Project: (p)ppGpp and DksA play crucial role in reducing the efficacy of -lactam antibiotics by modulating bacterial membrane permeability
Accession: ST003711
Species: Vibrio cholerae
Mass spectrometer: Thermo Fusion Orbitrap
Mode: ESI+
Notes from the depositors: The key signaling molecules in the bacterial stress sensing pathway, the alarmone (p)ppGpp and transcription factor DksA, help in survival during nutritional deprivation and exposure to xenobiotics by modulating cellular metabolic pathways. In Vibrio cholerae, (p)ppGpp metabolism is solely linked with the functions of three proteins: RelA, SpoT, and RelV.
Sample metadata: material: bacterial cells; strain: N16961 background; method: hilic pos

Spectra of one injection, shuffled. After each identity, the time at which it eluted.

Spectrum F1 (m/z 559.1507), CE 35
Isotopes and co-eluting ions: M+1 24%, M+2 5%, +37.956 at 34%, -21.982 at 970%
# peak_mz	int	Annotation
159.028	100	C5H4N4NaO+
291.071	87
Call: Composition C20H24N8NaO10+; not identified further. This ion alone may not settle the call. Confidence 0.96. tR 3.64 min.

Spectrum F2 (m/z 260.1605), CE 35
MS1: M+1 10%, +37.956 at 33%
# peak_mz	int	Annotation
57.070	100	C4H9+
86.097	97	C5H12N+ loss of C6H10N2O4
112.896	78
72.081	75	C4H10N+ loss of C7H12N2O4
62.060	53	C2H8NO+ loss of C9H14N2O3
71.086	52	C5H11+ loss of C6H11N3O4
241.273	44
143.118	39	C7H15N2O+ loss of C4H7NO3
58.073	33
84.045	24	C4H6NO+ loss of C7H16N2O3
160.098	18	C7H14NO3+ loss of C4H8N2O
157.134	17	C8H17N2O+ loss of C3H5NO3
58.065	16	C3H8N+
72.089	16
83.061	16	C4H7N2+ loss of C7H15NO4
147.077	14	C5H11N2O3+ loss of C6H11NO
193.007	12
130.050	12	C5H8NO3+ loss of C6H14N2O
149.992	11
83.930	10
97.986	10
61.946	10
129.171	10
251.141	9
Call: Ion C11H22N3O4+, likely [M+H]+ of C11H21N3O4; structure open. Confidence 0.94. tR 3.10 min.

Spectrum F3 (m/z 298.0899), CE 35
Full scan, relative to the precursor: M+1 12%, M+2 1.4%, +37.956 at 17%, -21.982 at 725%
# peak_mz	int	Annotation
298.091	100	C11H17NNaO7+ precursor
226.069	29	C8H13NNaO5+ loss of C3H4O2
208.059	11	C8H11NNaO4+ loss of C3H6O3
137.046	5
113.021	2	C3H6NaO3+ loss of C8H11NO4
136.062	2
83.011	2	C2H4NaO2+
273.137	2
84.914	1
58.979	1
68.956	1
Call: Ion C11H17NNaO7+, likely [M+Na]+ of C11H17NO7; structure open. Confidence 0.96. tR 2.88 min.
Possible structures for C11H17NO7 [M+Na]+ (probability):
  CC(O)=NC1C2OCC(O2)C(O)C1OC(C)C(=O)O: 48%
  CC(=O)NC1C2COC(O2)C(O)C1OC(C)C(=O)O: 5%
  something else: 47%

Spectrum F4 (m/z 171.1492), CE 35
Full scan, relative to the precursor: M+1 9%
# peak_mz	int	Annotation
72.045	100	C3H6NO+ loss of C6H13N
171.150	92	C9H19N2O+ precursor
58.065	84	C3H8N+ loss of C6H11NO
89.071	41	C3H9N2O+ loss of C6H10
55.054	24	C4H7+ loss of C5H12N2O
76.971	16
62.027	15
83.086	12	C6H11+ loss of C3H8N2O
55.901	11
Call: Ion C9H19N2O+, likely [M+H]+ of C9H18N2O; structure open. Confidence 0.91. tR 3.45 min.
Possible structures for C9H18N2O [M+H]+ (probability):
  3-Cyclohexyl-1,1-dimethylurea, CN(C)C(=O)NC1CCCCC1: 42%
  something else: 58%

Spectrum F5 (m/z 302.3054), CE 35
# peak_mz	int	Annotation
102.092	100
123.117	24	C9H15+ loss of C9H25NO2
81.070	15	C6H9+
84.081	9
62.060	6
128.108	4
Call: Composition C18H40NO2+; not identified further. Confidence 1.00. tR 3.01 min.

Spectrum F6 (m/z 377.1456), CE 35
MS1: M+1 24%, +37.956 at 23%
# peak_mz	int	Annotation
377.147	100	C17H21N4O6+ precursor
243.088	53
172.088	15	C10H10N3+
216.078	13	C11H10N3O2+ loss of C6H11NO4
112.896	13
73.932	12
69.034	11	C4H5O+
57.034	9	C3H5O+
237.068	9
126.170	9
99.101	9
120.941	8
107.979	8
198.067	8	C11H8N3O+ loss of C6H13NO5
57.901	8
352.835	8
Call: [M+H]+ of C17H20N4O6: Riboflavin, Cc1cc2nc3c(=O)[nH]c(=O)nc-3n(CC(O)C(O)C(O)CO)c2cc1C, or an isomer much like it. Likely class: Pteridines and derivatives. Confidence 0.95. tR 3.19 min.
Possible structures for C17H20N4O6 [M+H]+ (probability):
  Riboflavin, Cc1cc2nc3c(=O)[nH]c(=O)nc-3n(CC(O)C(O)C(O)CO)c2cc1C: 43%
  Cc1ccc2c(nc3c(=O)[nH]c(=O)nc-3n2CC(O)C(O)C(O)CO)c1C: 14%
  something else: 43%

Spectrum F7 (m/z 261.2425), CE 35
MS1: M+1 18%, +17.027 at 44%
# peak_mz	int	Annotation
59.049	100	C3H7O+
112.896	67
103.076	35	C5H11O2+ loss of C10H22O
57.070	34	C4H9+
71.086	26	C5H11+ loss of C10H22O3
85.101	21	C6H13+ loss of C9H20O3
65.951	5
121.087	5	C5H13O3+ loss of C10H20
164.092	4
Call: Ion C15H33O3+, likely [M+H]+ of C15H32O3; structure open. Likely class: Organooxygen compounds. Confidence 0.97. tR 2.97 min.
Possible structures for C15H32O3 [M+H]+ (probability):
  1-[2-(2-methoxyethoxy)ethoxy]decane, CCCCCCCCCCOCCOCCOC: 45%
  something else: 55%

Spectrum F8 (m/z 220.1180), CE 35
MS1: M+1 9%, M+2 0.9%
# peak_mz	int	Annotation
90.055	100	C3H8NO2+ loss of C6H10O3
220.118	33	C9H18NO5+ precursor
202.108	31	C9H16NO4+ loss of H2O
184.097	24	C9H14NO3+ loss of 2 H2O
124.076	23	C7H10NO+ loss of C2H8O4
98.024	20	C4H4NO2+ loss of C5H14O3
70.029	14	C3H4NO+ loss of C6H14O4
72.045	14	C3H6NO+ loss of C6H12O4
116.034	14	C4H6NO3+ from *C(=O)NCCC(=O)O
85.065	11	C5H9O+ loss of C4H9NO4
67.054	9	C5H7+ loss of C4H11NO5
73.029	7	C3H5O2+ loss of C6H13NO3
142.086	7	C7H12NO2+ loss of C2H6O3
95.050	7	C6H7O+ loss of C3H11NO4
103.076	7	C5H11O2+ from *C(O)C(C)(C)CO
57.070	6	C4H9+ loss of C5H9NO5
59.049	6	C3H7O+ loss of C6H11NO4
69.070	5	C5H9+ loss of C4H9NO5
113.060	4	C6H9O2+ loss of C3H9NO3
96.081	4	C6H10N+ loss of C3H8O5
Call: [M+H]+ of pantothenic acid (C9H17NO5); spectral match. CC(C)(CO)C(O)C(=O)NCCC(=O)O. Compound class: Organooxygen compounds. tR 3.01 min.

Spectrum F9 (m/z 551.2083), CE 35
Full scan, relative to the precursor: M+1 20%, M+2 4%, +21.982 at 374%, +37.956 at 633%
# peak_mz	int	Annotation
138.055	100	C7H8NO2+
276.109	82	C11H18NO7+
186.077	35	C8H12NO4+
168.066	27	C8H10NO3+
144.066	17	C6H10NO3+
126.055	16	C6H8NO2+
98.060	5	C5H8NO+
Call: Composition C22H35N2O14+; not identified further. Confidence 0.94. tR 2.86 min.

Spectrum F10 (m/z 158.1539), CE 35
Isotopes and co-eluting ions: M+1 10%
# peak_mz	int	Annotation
158.155	100	C9H20NO+ precursor
58.065	75	C3H8N+ loss of C6H12O
82.984	15
57.070	12	C4H9+ loss of C5H11NO
Call: Composition C9H20NO+; not identified further. Confidence 0.99. tR 3.60 min.
Possible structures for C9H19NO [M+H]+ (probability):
  2,2,6,6-Tetramethyl-4-piperidinol, CC1(C)CC(O)CC(C)(C)N1: 47%
  something else: 53%

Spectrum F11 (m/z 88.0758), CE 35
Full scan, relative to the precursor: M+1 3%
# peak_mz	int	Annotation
60.045	100	C2H6NO+ loss of C2H4
88.076	63	C4H10NO+ precursor
70.065	9	C4H8N+ loss of H2O
52.990	9
80.100	8
64.081	8
Call: Composition C4H10NO+; not identified further. Possibly formed in the source. Confidence 1.00. tR 3.04 min.

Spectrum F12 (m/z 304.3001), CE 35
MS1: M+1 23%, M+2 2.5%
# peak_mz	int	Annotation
304.301	100	C21H38N+ precursor
91.055	87	C7H7+
212.238	26	C14H30N+ loss of C7H8
58.065	22	C3H8N+
Call: [M]+ of C21H38N: Benzododecinium, CCCCCCCCCCCC[N+](C)(C)Cc1ccccc1, or an isomer much like it. Likely class: Benzene and substituted derivatives. Confidence 0.97. tR 2.84 min.
Possible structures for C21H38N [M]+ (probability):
  Benzododecinium, CCCCCCCCCCCC[N+](C)(C)Cc1ccccc1: 97%
  something else: 3%

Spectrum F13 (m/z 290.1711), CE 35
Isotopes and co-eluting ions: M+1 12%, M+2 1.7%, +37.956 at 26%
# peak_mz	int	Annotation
86.097	100	C5H12N+
72.081	89	C4H10N+
74.060	68	C3H8NO+
173.129	61	C8H17N2O2+ loss of C4H7NO3
187.145	44	C9H19N2O2+ loss of C3H5NO3
201.124	33	C9H17N2O3+ loss of C3H7NO2
191.103	27	C7H15N2O4+ loss of C5H9NO
128.107	24	C7H14NO+ loss of C5H10N2O4
101.071	15	C4H9N2O+ loss of C8H15NO4
177.088	13	C6H13N2O4+ loss of C6H11NO
215.141	13	C10H19N2O3+ loss of C2H5NO2
60.045	12	C2H6NO+
131.082	9	C5H11N2O2+ loss of C7H13NO3
142.123	9	C8H16NO+ loss of C4H8N2O4
84.045	9	C4H6NO+
56.050	9	C3H6N+
159.077	7	C6H11N2O3+ loss of C6H13NO2
114.893	7
55.055	7	C4H7+
69.070	7	C5H9+
67.030	6	C3H3N2+
52.991	6
82.982	6
80.956	6
157.006	5
101.027	5
55.023	5
Call: Ion C12H24N3O5+, likely [M+H]+ of C12H23N3O5; structure open. Confidence 0.94. tR 3.06 min.
Possible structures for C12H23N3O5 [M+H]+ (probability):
  Ser-Ile-Ala, CCC(C)C(NC(=O)C(N)CO)C(=O)NC(C)C(=O)O: 7%
  Leu-Ser-Ala, CC(C)CC(N)C(=O)NC(CO)C(=O)NC(C)C(=O)O: 5%
  Ser-Leu-Ala, CC(C)CC(NC(=O)C(N)CO)C(=O)NC(C)C(=O)O: 5%
  something else: 83%

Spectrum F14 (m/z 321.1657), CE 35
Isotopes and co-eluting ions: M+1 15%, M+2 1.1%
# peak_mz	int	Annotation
138.055	100	C7H8NO2+ loss of C6H17NO5
276.109	38	C11H18NO7+ loss of C2H7N
186.077	29	C8H12NO4+ loss of C5H13NO3
168.066	24	C8H10NO3+ loss of C5H15NO4
144.066	21	C6H10NO3+ loss of C7H15NO4
126.055	16	C6H8NO2+ loss of C7H17NO5
96.045	7	C5H6NO+
112.896	7
98.060	5	C5H8NO+
84.045	4	C4H6NO+
Call: Composition C13H25N2O7+; not identified further. Confidence 1.00. tR 2.85 min.

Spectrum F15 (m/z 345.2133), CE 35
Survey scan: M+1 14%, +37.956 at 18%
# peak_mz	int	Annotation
86.097	100	C5H12N+
72.081	67	C4H10N+
185.165	48	C10H21N2O+ loss of C5H8N2O4
213.160	27	C11H21N2O2+ loss of C4H8N2O3
133.061	19	C4H9N2O3+
147.077	9	C5H11N2O3+ loss of C10H18N2O2
171.150	7	C9H19N2O+ loss of C6H10N2O4
259.069	6
112.896	6
51.001	5
307.042	5
121.097	5	C4H13N2O2+
170.187	5
77.074	5
158.840	4
167.910	4
246.148	4
Call: Ion C15H29N4O5+, likely [M+H]+ of C15H28N4O5; structure open. Likely class: Polypeptides. Confidence 0.97. tR 3.06 min.
Possible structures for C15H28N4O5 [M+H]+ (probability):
  Val-Leu-Asn, CC(C)CC(NC(=O)C(N)C(C)C)C(=O)NC(CC(N)=O)C(=O)O: 21%
  Val-Ile-Asn, CCC(C)C(NC(=O)C(N)C(C)C)C(=O)NC(CC(N)=O)C(=O)O: 8%
  something else: 71%

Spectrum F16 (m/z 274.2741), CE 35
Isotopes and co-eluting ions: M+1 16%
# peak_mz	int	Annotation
274.275	100	C16H36NO2+ precursor
212.238	82	C14H30N+ loss of C2H6O2
57.070	9	C4H9+
58.065	6	C3H8N+
71.086	5	C5H11+
Call: Composition C16H36NO2+; not identified further. Confidence 1.00. tR 3.14 min.

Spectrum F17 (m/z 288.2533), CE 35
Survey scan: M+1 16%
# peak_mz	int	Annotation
288.254	100	C16H34NO3+ precursor
118.087	38	C5H12NO2+ loss of C11H22O
144.102	27	C7H14NO2+ loss of C9H20O
88.076	25	C4H10NO+
70.066	16	C4H8N+
130.087	15	C6H12NO2+ loss of C10H22O
112.896	14
74.060	10	C3H8NO+
71.049	10	C4H7O+
95.086	8	C7H11+ loss of C9H23NO3
132.102	6	C6H14NO2+ loss of C10H20O
72.081	6	C4H10N+
55.054	6	C4H7+
84.081	5	C5H10N+
58.065	5	C3H8N+
270.243	5	C16H32NO2+ loss of H2O
81.070	5	C6H9+
67.054	5	C5H7+
86.060	4	C4H8NO+
57.070	4	C4H9+
120.102	4	C5H14NO2+ loss of C11H20O
71.086	4	C5H11+
83.086	4	C6H11+
69.070	4	C5H9+
102.092	4	C5H12NO+ loss of C11H22O2
226.217	4	C14H28NO+ loss of C2H6O2
104.071	3	C4H10NO2+ loss of C12H24O
116.107	3	C6H14NO+ loss of C10H20O2
Call: Ion C16H34NO3+, likely [M+H]+ of C16H33NO3; structure open. Confidence 0.90. tR 3.23 min.

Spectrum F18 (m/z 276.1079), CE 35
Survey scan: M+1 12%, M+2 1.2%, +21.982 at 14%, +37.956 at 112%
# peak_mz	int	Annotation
138.056	100	C7H8NO2+ loss of C4H10O5
144.066	20	C6H10NO3+ loss of C5H8O4
96.045	17	C5H6NO+ loss of C6H12O6
126.055	17	C6H8NO2+ loss of C5H10O5
168.066	13	C8H10NO3+ loss of C3H8O4
98.061	9	C5H8NO+ loss of C6H10O6
186.077	8	C8H12NO4+ loss of C3H6O3
84.045	8	C4H6NO+ loss of C7H12O6
109.029	5	C6H5O2+ loss of C5H13NO5
Call: Composition C11H18NO7+; not identified further. Confidence 1.00. tR 2.88 min.

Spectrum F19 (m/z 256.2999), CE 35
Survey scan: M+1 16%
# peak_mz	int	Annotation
256.301	100	C17H38N+ precursor
60.081	19	C3H10N+ loss of C14H28
57.070	4	C4H9+ loss of C13H29N
71.086	2	C5H11+ loss of C12H27N
58.065	2	C3H8N+ loss of C14H30
Call: Tentative: Trimethyltetradecylammonium (C17H38N, [M]+), CCCCCCCCCCCCCC[N+](C)(C)C, or a close isomer. Chain, branch and double-bond positions are not determined. tR 3.07 min.

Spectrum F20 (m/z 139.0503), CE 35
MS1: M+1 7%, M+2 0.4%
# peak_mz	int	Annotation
121.040	100	C6H5N2O+ loss of H2O
93.045	90	C5H5N2+ loss of CH2O2
139.051	90	C6H7N2O2+ precursor
95.061	28	C5H7N2+ loss of CO2
66.034	19	C4H4N+ loss of C2H3NO2
68.050	9	C4H6N+ loss of C2HNO2
97.040	4	C4H5N2O+ loss of C2H2O
Call: C6H6N2O2, seen as [M+H]+. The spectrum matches Urocanic acid, O=C(O)C=Cc1cnc[nH]1 (MSI level 2). A positional isomer or stereoisomer could give the same spectrum. Class: Organoheterocyclic compounds > Azoles. tR 3.05 min.
